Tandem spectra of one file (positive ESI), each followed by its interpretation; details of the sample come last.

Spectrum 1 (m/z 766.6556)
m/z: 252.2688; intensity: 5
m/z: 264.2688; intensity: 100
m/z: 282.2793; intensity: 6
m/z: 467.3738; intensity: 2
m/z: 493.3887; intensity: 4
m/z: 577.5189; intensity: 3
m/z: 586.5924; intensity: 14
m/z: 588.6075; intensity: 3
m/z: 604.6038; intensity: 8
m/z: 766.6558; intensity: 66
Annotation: C46H88NO7+; most likely C46H89NO8 as [M+H-H2O]+. No structure assigned. RT 17.0 min.
Peak formulas, by exact mass: m/z 252.2688 C17H34N+; m/z 264.2688 C18H34N+; m/z 282.2793 C18H36NO+; m/z 493.3887 C30H53O5+; m/z 586.5924 C40H76NO+; m/z 766.6558 C46H88NO7+ precursor

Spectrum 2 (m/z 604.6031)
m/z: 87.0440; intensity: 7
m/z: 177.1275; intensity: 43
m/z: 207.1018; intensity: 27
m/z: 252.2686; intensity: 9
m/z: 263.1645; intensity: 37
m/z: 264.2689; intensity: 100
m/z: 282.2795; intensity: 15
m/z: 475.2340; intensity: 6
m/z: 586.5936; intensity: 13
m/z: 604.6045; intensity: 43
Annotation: Ion formula C40H78NO2+; adduct and structure open. Class: Sphingolipids. RT 17.0 min.
Peak formulas, by exact mass: m/z 87.0440 C4H7O2+; m/z 177.1275 C12H17O+; m/z 252.2686 C17H34N+; m/z 264.2689 C18H34N+; m/z 282.2795 C18H36NO+; m/z 604.6045 C40H78NO2+ precursor

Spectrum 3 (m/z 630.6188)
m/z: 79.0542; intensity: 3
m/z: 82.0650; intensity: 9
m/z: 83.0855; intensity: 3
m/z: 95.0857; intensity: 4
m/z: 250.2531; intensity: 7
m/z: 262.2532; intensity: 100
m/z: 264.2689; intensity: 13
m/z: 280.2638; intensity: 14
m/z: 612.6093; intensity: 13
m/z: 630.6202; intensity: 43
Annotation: Ion formula C42H80NO2+; adduct and structure open. RT 17.0 min.
Peak formulas, by exact mass: m/z 82.0650 C5H8N+; m/z 250.2531 C17H32N+; m/z 262.2532 C18H32N+; m/z 264.2689 C18H34N+; m/z 280.2638 C18H34NO+; m/z 630.6202 C42H80NO2+ precursor

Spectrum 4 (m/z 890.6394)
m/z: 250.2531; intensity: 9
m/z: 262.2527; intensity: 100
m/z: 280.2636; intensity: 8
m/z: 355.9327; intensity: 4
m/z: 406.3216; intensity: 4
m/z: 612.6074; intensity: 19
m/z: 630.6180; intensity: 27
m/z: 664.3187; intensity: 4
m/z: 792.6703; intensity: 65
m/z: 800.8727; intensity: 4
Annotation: C48H92NO11S+; most likely C48H91NO11S as [M+H]+. No structure assigned. RT 17.0 min.
Peak formulas, by exact mass: m/z 250.2531 C17H32N+; m/z 262.2527 C18H32N+; m/z 280.2636 C18H34NO+; m/z 612.6074 C42H78NO+; m/z 630.6180 C42H80NO2+; m/z 792.6703 C48H90NO7+ (loss of H2O4S)

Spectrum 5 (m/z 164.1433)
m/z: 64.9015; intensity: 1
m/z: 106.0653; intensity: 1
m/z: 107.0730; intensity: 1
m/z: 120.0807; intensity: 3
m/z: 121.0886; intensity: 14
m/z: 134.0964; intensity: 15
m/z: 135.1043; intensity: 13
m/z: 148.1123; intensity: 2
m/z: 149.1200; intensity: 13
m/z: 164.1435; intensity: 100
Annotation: C11H18N+; most likely C11H17N as [M+H]+. No structure assigned. RT 17.2 min.
Peak formulas, by exact mass: m/z 106.0653 C7H8N+ (loss of C4H10); m/z 120.0807 C8H10N+ (loss of C3H8); m/z 121.0886 C8H11N+•; m/z 134.0964 C9H12N+ (loss of C2H6); m/z 135.1043 C9H13N+•; m/z 148.1123 C10H14N+ (loss of CH4); m/z 149.1200 C10H15N+•; m/z 164.1435 C11H18N+ precursor

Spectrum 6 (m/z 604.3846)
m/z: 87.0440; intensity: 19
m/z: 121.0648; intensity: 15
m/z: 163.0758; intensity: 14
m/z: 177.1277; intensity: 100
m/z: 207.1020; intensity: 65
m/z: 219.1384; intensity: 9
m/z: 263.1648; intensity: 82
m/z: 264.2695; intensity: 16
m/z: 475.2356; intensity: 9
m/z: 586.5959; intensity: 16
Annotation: [M+NH4]+ of C34H50O8: Cc1cc(CCC(=O)OCCOCCOCCOC(=O)CCc2cc(C)c(O)c(C(C)(C)C)c2)cc(C(C)(C)C)c1O, or an isomer much like it. RT 17.4 min.
Peak formulas, by exact mass: m/z 87.0440 C4H7O2+; m/z 121.0648 C8H9O+; m/z 163.0758 C10H11O2+; m/z 177.1277 C12H17O+; m/z 207.1020 C12H15O3+; m/z 219.1384 C14H19O2+; m/z 263.1648 C16H23O3+
Chance of each structure for C34H50O8 [M+NH4]+: Cc1cc(CCC(=O)OCCOCCOCCOC(=O)CCc2cc(C)c(O)c(C(C)(C)C)c2)cc(C(C)(C)C)c1O 0.41; not listed 0.59

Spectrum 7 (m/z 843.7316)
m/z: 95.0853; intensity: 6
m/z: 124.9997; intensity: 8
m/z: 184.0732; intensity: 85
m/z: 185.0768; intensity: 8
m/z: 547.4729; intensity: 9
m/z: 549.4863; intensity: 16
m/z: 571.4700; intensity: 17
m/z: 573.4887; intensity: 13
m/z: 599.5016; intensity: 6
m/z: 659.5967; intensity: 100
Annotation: Level 3: SM 44:1;O2 | C49H99N2O6P | [M+H]+. Sum composition; the individual chains are not resolved. RT 17.5 min.
Peak formulas, by exact mass: m/z 95.0853 C7H11+; m/z 124.9997 C2H6O4P+; m/z 184.0732 C5H15NO4P+

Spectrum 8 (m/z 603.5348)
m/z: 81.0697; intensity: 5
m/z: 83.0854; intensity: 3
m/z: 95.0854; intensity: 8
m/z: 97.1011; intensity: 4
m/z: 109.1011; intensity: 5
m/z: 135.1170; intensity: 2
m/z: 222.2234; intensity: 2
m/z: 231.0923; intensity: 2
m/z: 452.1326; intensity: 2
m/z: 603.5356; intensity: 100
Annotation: Tentative composition C39H71O4+. RT 17.6 min.
Peak formulas, by exact mass: m/z 81.0697 C6H9+; m/z 83.0854 C6H11+; m/z 95.0854 C7H11+; m/z 97.1011 C7H13+; m/z 109.1011 C8H13+; m/z 135.1170 C10H15+; m/z 603.5356 C39H71O4+ precursor

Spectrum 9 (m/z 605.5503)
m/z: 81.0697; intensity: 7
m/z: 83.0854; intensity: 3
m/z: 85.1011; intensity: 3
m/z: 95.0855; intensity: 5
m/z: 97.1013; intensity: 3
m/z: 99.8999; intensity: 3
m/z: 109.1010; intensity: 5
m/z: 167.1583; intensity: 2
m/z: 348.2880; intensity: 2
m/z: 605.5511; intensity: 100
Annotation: Ion formula C39H73O4+; adduct and structure open. RT 17.7 min.
Peak formulas, by exact mass: m/z 81.0697 C6H9+; m/z 83.0854 C6H11+; m/z 85.1011 C6H13+; m/z 95.0855 C7H11+; m/z 97.1013 C7H13+; m/z 109.1010 C8H13+; m/z 605.5511 C39H73O4+ precursor

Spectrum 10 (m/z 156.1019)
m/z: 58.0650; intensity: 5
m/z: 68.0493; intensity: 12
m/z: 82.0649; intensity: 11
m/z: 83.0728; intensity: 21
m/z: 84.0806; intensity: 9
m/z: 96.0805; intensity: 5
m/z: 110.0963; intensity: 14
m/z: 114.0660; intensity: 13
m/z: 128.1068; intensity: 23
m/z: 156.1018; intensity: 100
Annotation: Ion formula C8H14NO2+; adduct and structure open. RT 18.0 min.
Peak formulas, by exact mass: m/z 58.0650 C3H8N+ (loss of C5H6O2); m/z 68.0493 C4H6N+ (loss of C4H8O2); m/z 82.0649 C5H8N+ (loss of C3H6O2); m/z 84.0806 C5H10N+ (loss of C3H4O2); m/z 96.0805 C6H10N+ (loss of C2H4O2); m/z 110.0963 C7H12N+ (loss of CH2O2); m/z 128.1068 C7H14NO+ (loss of CO); m/z 156.1018 C8H14NO2+ precursor

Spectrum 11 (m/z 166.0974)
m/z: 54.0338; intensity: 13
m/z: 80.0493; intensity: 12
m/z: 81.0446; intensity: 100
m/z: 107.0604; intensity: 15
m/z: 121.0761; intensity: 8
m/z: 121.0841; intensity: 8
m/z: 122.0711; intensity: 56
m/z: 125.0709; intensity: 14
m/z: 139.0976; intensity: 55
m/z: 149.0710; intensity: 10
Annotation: C8H12N3O+; most likely C8H11N3O as [M+H]+. No structure assigned. RT 18.0 min.
Peak formulas, by exact mass: m/z 54.0338 C3H4N+; m/z 80.0493 C5H6N+ (loss of C3H6N2O); m/z 81.0446 C4H5N2+ (loss of C4H7NO); m/z 107.0604 C6H7N2+ (loss of C2H5NO); m/z 121.0761 C7H9N2+ (loss of CH3NO); m/z 122.0711 C6H8N3+ (loss of C2H4O); m/z 125.0709 C6H9N2O+ (loss of C2H3N); m/z 149.0710 C8H9N2O+ (loss of NH3)

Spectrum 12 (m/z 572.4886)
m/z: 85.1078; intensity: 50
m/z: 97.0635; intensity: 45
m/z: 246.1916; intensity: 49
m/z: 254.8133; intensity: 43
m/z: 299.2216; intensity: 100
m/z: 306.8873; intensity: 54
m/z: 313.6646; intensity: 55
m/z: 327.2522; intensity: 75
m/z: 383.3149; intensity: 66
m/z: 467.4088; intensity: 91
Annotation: Level 3: TG 30:0 | C33H62O6 | [M+NH4]+. RT 18.1 min.
Peak formulas, by exact mass: m/z 299.2216 C17H31O4+; m/z 327.2522 C19H35O4+; m/z 383.3149 C23H43O4+; m/z 467.4088 C29H55O4+

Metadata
MS platform: Orbitrap Fusion Lumos
Sample: method: C18 reverse phase, positive ESI, Orbitrap Fusion Lumos; run type: blank
Data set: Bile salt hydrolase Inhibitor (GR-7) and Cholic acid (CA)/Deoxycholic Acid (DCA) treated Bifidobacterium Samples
